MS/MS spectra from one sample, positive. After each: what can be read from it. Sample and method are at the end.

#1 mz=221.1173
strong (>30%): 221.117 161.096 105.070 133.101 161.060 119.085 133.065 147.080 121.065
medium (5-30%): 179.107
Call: Ion formula C13H17O3+; adduct and structure open. Eluted at 365 s.
Assigned peaks: 221.117: C13H17O3+ (precursor); 179.107: C11H15O2+ (loss of C2H2O); 161.096: C11H13O+ (loss of C2H4O2); 161.060: C10H9O2+ (loss of C3H8O); 147.080: C10H11O+ (loss of C3H6O2); 133.101: C10H13+ (loss of C3H4O3); 133.065: C9H9O+ (loss of C4H8O2); 121.065: C8H9O+; 119.085: C9H11+; 105.070: C8H9+

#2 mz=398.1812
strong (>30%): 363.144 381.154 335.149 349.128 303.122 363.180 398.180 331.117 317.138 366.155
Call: Ion formula C19H28NO8+; adduct and structure open. Eluted at 366 s.
Assigned peaks: 398.180: C19H28NO8+ (precursor); 381.154: C19H25O8+ (loss of NH3); 366.155: C18H24NO7+ (loss of CH4O); 363.144: C19H23O7+ (loss of H2O + NH3); 349.128: C18H21O7+ (loss of CH7NO); 335.149: C18H23O6+ (loss of CH5NO2); 331.117: C18H19O6+ (loss of CH9NO2); 317.138: C18H21O5+ (loss of CH7NO3); 303.122: C17H19O5+ (loss of C2H9NO3)

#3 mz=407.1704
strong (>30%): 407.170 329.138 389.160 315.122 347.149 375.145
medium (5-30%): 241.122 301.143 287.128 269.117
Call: C21H27O8+; most likely C21H26O8 as [M+H]+. No structure assigned. Eluted at 366 s.
Assigned peaks: 407.170: C21H27O8+ (precursor); 389.160: C21H25O7+ (loss of H2O); 347.149: C19H23O6+ (loss of C2H4O2); 329.138: C19H21O5+ (loss of C2H6O3); 315.122: C18H19O5+ (loss of C3H8O3); 301.143: C18H21O4+; 287.128: C17H19O4+; 269.117: C17H17O3+; 241.122: C16H17O2+

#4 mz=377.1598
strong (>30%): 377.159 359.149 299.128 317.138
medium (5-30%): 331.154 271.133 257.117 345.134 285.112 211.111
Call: Ion formula C20H25O7+; adduct and structure open. Eluted at 366 s.
Assigned peaks: 377.159: C20H25O7+ (precursor); 359.149: C20H23O6+ (loss of H2O); 331.154: C19H23O5+ (loss of CH2O2); 317.138: C18H21O5+ (loss of C2H4O2); 299.128: C18H19O4+ (loss of C2H6O3); 285.112: C17H17O4+ (loss of C3H8O3); 271.133: C17H19O3+; 257.117: C16H17O3+; 211.111: C15H15O+

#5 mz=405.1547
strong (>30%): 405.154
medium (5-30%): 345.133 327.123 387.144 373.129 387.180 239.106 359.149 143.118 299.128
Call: Ion formula C21H25O8+; adduct and structure open. Eluted at 367 s.
Assigned peaks: 405.154: C21H25O8+ (precursor); 387.144: C21H23O7+ (loss of H2O); 359.149: C20H23O6+ (loss of CH2O2); 345.133: C19H21O6+ (loss of C2H4O2); 327.123: C19H19O5+ (loss of C2H6O3); 299.128: C18H19O4+; 239.106: C16H15O2+

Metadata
Instrument: Orbitrap Fusion Lumos
Preparation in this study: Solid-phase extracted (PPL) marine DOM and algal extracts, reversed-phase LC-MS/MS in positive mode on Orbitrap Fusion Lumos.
Material: algal extract mixed with marine dissolved organic matter
Method: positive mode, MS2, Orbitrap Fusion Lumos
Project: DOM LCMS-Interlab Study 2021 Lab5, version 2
